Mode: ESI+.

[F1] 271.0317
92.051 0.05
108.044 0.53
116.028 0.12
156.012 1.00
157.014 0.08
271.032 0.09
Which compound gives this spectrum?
[M+H]+, C9H10N4O2S2, Cc1nnc(NS(=O)(=O)c2ccc(N)cc2)s1, sulfamethizole [level 2]. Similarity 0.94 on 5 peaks. Eluted at 2.4 min.
Assigned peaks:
- 108.044 = C6H6NO+ (C3H5N3OS2 lost)
- 116.028 = C3H6N3S+ (C6H5NO2S lost)
- 156.012 = C6H6NO2S+ (*S(=O)(=O)c1ccc(N)cc1)
- 271.032 = precursor

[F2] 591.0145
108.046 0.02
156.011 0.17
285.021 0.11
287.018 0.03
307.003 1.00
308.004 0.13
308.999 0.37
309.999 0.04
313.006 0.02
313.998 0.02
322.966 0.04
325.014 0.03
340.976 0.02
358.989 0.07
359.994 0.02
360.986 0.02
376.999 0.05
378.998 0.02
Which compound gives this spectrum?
The ion is C20H18Cl2N8NaO4S2+. Estimated probability 0.97. Eluted at 2.7 min.

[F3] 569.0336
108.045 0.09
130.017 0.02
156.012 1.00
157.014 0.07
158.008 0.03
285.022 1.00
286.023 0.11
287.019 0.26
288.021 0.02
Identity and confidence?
The ion is C20H19Cl2N8O4S2+. Likely class: Benzene and substituted derivatives. Estimated probability 0.99. Eluted at 2.7 min.
Assigned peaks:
- 108.045 = C6H6NO+
- 156.012 = C6H6NO2S+

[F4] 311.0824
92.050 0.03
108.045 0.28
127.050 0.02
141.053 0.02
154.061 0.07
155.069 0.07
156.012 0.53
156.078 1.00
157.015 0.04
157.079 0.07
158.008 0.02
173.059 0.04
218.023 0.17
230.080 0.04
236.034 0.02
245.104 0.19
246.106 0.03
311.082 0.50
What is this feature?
The ion is C12H15N4O4S+. Estimated probability 1.00. Eluted at 3.4 min.
Assigned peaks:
- 108.045 = C6H6NO+
- 154.061 = C6H8N3O2+ (C6H7NO2S lost)
- 155.069 = C8H11O3+ (C4H4N4OS lost)
- 156.012 = C6H6NO2S+ (C6H9N3O2 lost)
- 218.023 = C6H8N3O4S+ (C6H7N lost)
- 245.104 = C12H13N4O2+ (H2O2S lost)
- 311.082 = precursor

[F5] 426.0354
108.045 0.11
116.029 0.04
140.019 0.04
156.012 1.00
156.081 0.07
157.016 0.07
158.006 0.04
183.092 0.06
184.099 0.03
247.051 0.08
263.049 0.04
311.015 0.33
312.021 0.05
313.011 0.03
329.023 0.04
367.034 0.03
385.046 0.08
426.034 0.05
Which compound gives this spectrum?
Likely formula C15H15N5O4S3 ([M+H]+, ion C15H16N5O4S3+). Likely class: Benzene and substituted derivatives. Estimated probability 0.96. Eluted at 3.5 min.
Candidates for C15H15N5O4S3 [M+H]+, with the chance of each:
- 0.22 Cc1nnc(NS(=O)(=O)c2ccc(NS(=O)(=O)c3ccc(N)cc3)cc2)s1 (in silico)
- 0.78 other
Assigned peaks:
- 108.045 = C6H6NO+
- 156.012 = C6H6NO2S+
- 156.081 = C11H10N+
- 426.034 = precursor

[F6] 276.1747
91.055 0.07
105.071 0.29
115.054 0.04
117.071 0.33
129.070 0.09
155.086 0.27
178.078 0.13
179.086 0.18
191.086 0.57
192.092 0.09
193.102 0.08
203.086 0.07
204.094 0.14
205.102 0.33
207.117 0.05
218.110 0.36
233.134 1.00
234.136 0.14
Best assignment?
The ion is C20H22N+. Estimated probability 0.92. Eluted at 4.0 min.
Assigned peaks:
- 91.055 = C7H7+ (C13H15N lost)
- 105.071 = C8H9+ (C12H13N lost)
- 115.054 = C9H7+ (C11H15N lost)
- 117.071 = C9H9+ (C11H13N lost)
- 129.070 = C10H9+ (C10H13N lost)
- 155.086 = C12H11+ (C8H11N lost)
- 179.086 = C14H11+ (C6H11N lost)
- 191.086 = C15H11+ (C5H11N lost)
- 193.102 = C15H13+ (C5H9N lost)
- 203.086 = C16H11+ (C4H11N lost)
- 205.102 = C16H13+ (C4H9N lost)
- 207.117 = C16H15+ (C4H7N lost)
- 233.134 = C18H17+ (C2H5N lost)

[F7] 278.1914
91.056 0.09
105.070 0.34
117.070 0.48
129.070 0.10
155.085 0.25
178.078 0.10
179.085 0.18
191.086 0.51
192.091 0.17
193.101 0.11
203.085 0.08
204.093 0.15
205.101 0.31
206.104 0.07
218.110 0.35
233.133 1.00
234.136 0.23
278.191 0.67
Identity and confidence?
C20H23N, seen as [M+H]+. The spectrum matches Amitriptyline, CN(C)CCC=C1c2ccccc2CCc2ccccc21 (MSI level 2). Eluted at 4.1 min.
Assigned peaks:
- 91.056 = C7H7+ benzyl/tropylium
- 105.070 = C8H9+ (C12H15N lost)
- 117.070 = C9H9+ (C11H15N lost)
- 129.070 = C10H9+ (C10H15N lost)
- 155.085 = C12H11+ (C8H13N lost)
- 179.085 = C14H11+ (C6H13N lost)
- 191.086 = C15H11+ (C5H13N lost)
- 193.101 = C15H13+ (C5H11N lost)
- 205.101 = C16H13+ (*C=C1c2ccccc2CCc2ccccc21)
- 233.133 = C18H17+ (C2H7N lost)
- 278.191 = precursor

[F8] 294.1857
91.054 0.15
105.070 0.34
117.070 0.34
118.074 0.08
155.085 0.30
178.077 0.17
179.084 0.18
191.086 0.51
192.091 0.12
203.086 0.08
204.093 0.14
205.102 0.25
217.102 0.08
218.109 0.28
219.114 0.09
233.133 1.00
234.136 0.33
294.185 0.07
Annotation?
The ion is C20H24NO+. Likely class: Dibenzocycloheptenes. Estimated probability 1.00. Eluted at 4.1 min.
Assigned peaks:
- 91.054 = C7H7+
- 105.070 = C8H9+ (C12H15NO lost)
- 117.070 = C9H9+ (C11H15NO lost)
- 155.085 = C12H11+ (C8H13NO lost)
- 179.084 = C14H11+ (C6H13NO lost)
- 191.086 = C15H11+ (C5H13NO lost)
- 205.102 = C16H13+ (C4H11NO lost)
- 217.102 = C17H13+ (C3H11NO lost)
- 233.133 = C18H17+ (C2H7NO lost)
- 294.185 = precursor

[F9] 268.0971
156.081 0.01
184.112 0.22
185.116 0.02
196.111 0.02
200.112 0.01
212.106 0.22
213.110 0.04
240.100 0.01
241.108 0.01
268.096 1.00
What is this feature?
The ion is C16H14NO3+. Estimated probability 0.99. Eluted at 4.6 min.
Candidates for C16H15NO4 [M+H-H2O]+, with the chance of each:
- 0.30 Coumarin 343, O=C(O)c1cc2cc3c4c(c2oc1=O)CCCN4CCC3
- 0.70 other
Assigned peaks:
- 156.081 = C11H10N+ (C5H4O3 lost)
- 184.112 = C13H14N+ (C3O3 lost)
- 196.111 = C14H14N+ (C2O3 lost)
- 212.106 = C14H14NO+ (C2O2 lost)
- 240.100 = C15H14NO2+ (CO lost)
- 268.096 = precursor

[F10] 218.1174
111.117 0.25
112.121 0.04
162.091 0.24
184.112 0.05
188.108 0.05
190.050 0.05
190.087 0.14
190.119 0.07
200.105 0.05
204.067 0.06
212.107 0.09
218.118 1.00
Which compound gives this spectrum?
Best formula C13H15NO2 as [M+H]+; not identified further. Eluted at 5.1 min.
Assigned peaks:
- 162.091 = C10H12NO+ (C3H4O lost)
- 188.108 = C12H14NO+ (CH2O lost)
- 190.087 = C11H12NO2+ (C2H4 lost)
- 200.105 = C13H14NO+ (H2O lost)
- 218.118 = precursor

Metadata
Material: retention time standard mix
Run type: standard
Project: 3D Nightshades Soils, Blanks, Standards
Repository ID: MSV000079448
